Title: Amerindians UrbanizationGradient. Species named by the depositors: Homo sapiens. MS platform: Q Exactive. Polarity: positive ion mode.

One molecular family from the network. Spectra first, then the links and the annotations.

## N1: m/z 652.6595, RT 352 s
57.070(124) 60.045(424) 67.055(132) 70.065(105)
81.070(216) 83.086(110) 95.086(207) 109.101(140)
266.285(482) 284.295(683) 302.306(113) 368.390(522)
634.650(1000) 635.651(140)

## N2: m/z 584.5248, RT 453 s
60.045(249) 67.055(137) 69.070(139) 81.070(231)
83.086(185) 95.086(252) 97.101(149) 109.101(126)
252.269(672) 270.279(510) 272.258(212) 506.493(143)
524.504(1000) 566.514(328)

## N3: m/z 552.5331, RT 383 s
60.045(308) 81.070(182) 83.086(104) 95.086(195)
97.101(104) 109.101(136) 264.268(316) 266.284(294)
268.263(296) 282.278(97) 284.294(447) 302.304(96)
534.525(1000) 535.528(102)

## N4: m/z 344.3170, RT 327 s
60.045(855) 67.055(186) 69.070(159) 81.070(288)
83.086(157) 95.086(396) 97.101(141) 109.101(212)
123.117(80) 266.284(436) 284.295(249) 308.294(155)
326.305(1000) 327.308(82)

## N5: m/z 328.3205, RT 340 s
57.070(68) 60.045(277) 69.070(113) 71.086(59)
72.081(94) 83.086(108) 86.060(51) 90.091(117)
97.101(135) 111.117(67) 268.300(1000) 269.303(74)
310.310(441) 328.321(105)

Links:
N3 - N4: 208.216 (+C15H28)
N4 - N5: 15.996 (+O)
N1 - N3: 100.126 (+C7H16)
N2 - N5: 256.204 (+C15H28O3)

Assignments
N4: Lipid Cer 20:0;O2 (C20H41NO3, [M+H]+); chains and positions are not fixed.
N3: Fragments are those of a ceramide. Mass fits Cer 18:1;O2/17:0, C35H69NO3, as [M+H]+. Double-bond positions are not determined.
N5: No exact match. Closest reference: N-(10-hydroxy-10-methylundecyl)acetamide, CC(=O)NCCCCCCCCCC(C)(C)O ([M+H]+ 244.2271), shifted by +84.0939 (+C6H12). Likely C20H41NO2, observed as [M+H]+. Treat the relationship as a lead only.
N1: Level 3: C42H85NO3 | [M+H]+ | Cer 42:0;O2 or isomer.
N2: C35H70NO5+; most likely C35H69NO5 as [M+H]+. No structure assigned.
